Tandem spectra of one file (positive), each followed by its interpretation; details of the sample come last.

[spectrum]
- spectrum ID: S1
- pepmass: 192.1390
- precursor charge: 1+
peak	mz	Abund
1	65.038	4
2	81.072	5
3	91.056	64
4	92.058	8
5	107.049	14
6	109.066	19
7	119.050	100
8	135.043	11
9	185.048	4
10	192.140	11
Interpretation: Ion formula C12H18NO+; adduct and structure open. Class: Benzene and substituted derivatives. Confidence 1.00. Eluted at 284 s.
Peak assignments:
65.038 C5H5+
91.056 C7H7+
107.049 C7H7O+ (C5H11N lost)
109.066 C7H9O+ (C5H9N lost)
119.050 C8H7O+ (C4H11N lost)
192.140 precursor

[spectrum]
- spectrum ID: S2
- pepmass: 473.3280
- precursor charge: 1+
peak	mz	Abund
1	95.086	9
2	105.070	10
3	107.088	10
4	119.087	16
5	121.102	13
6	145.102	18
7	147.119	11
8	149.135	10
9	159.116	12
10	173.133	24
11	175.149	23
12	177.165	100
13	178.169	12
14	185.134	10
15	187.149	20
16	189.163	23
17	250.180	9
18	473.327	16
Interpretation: Ion formula C29H45O5+; adduct and structure open. Confidence 0.95. Eluted at 301 s.
Peak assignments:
95.086 C7H11+
105.070 C8H9+
107.088 C8H11+
119.087 C9H11+
121.102 C9H13+
145.102 C11H13+
147.119 C11H15+
149.135 C11H17+
173.133 C13H17+
175.149 C13H19+
177.165 C13H21+
185.134 C14H17+
187.149 C14H19+
473.327 precursor

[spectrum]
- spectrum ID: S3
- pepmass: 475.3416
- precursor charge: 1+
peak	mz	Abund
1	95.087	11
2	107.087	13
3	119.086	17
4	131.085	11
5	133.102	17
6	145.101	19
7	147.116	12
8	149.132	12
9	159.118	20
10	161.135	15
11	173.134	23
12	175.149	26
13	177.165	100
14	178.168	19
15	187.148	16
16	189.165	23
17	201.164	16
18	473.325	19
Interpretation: Likely formula C29H46O5 ([M+H]+, ion C29H47O5+). Confidence 0.93. Eluted at 302 s.
Peak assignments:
95.087 C7H11+
107.087 C8H11+
119.086 C9H11+
131.085 C10H11+
133.102 C10H13+
145.101 C11H13+
149.132 C11H17+
159.118 C12H15+
161.135 C12H17+
173.134 C13H17+
175.149 C13H19+
177.165 C13H21+
187.148 C14H19+
189.165 C14H21+
201.164 C15H21+

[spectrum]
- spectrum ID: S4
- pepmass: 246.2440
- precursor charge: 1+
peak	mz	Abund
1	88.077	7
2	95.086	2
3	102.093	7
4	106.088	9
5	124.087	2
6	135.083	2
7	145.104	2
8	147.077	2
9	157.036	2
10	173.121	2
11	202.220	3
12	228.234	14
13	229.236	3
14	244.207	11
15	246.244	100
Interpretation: Ion formula C14H32NO2+; adduct and structure open. Confidence 1.00. Eluted at 274 s.
Peak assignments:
95.086 C7H11+
202.220 C12H28NO+ (C2H4O lost)
228.234 C14H30NO+ (H2O lost)
246.244 precursor

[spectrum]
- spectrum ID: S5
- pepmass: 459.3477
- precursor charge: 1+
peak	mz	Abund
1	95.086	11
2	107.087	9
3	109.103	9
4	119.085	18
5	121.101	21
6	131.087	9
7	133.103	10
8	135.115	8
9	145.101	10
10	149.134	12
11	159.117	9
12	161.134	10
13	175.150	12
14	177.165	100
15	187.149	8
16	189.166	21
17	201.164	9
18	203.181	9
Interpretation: Likely formula C29H46O4 ([M+H]+, ion C29H47O4+). Confidence 0.91. Eluted at 340 s.
Peak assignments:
95.086 C7H11+
107.087 C8H11+
109.103 C8H13+
119.085 C9H11+
121.101 C9H13+
131.087 C10H11+
133.103 C10H13+
145.101 C11H13+
149.134 C11H17+
159.117 C12H15+
161.134 C12H17+
175.150 C13H19+
177.165 C13H21+
187.149 C14H19+
189.166 C14H21+
201.164 C15H21+
203.181 C15H23+

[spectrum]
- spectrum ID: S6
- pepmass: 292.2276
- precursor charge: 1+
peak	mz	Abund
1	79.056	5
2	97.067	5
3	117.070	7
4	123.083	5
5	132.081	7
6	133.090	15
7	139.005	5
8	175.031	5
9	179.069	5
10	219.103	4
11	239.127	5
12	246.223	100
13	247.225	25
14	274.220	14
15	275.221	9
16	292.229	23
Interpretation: Likely formula C18H29NO2 ([M+H]+, ion C18H30NO2+). Confidence 0.95. Eluted at 299 s.
Peak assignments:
79.056 C6H7+
117.070 C9H9+
132.081 C9H10N+
246.223 C17H28N+ (CH2O2 lost)
274.220 C18H28NO+ (H2O lost)
292.229 precursor

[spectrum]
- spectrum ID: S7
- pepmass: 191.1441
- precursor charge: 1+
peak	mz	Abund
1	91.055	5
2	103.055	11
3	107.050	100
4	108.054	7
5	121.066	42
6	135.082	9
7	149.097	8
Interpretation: Ion formula C13H19O+; adduct and structure open. Confidence 1.00. Eluted at 328 s.
Peak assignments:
91.055 C7H7+
103.055 C8H7+ (C5H12O lost)
107.050 C7H7O+ (C6H12 lost)
121.066 C8H9O+ (C5H10 lost)
135.082 C9H11O+ (C4H8 lost)
149.097 C10H13O+ (C3H6 lost)

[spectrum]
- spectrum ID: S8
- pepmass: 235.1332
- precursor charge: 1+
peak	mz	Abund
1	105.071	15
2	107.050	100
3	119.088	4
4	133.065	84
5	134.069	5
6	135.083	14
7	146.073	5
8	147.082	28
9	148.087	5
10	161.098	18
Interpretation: Ion formula C14H19O3+; adduct and structure open. Confidence 1.00. Eluted at 314 s.
Peak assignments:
105.071 C8H9+
107.050 C7H7O+
119.088 C9H11+
133.065 C9H9O+
135.083 C9H11O+
147.082 C10H11O+ (C4H8O2 lost)
161.098 C11H13O+ (C3H6O2 lost)

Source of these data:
Organism or sample type: Ceratotherium simum simum
Mass spectrometer: maXis
Preparation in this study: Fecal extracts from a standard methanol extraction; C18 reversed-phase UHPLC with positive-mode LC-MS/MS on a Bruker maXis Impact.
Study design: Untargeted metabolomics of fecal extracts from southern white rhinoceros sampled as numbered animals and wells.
Sample: method: C18 RP-UHPLC, positive mode, Bruker maXis Impact; material: feces; extract: methanol
Dataset: SD Zoo - TheWilds - Maxis
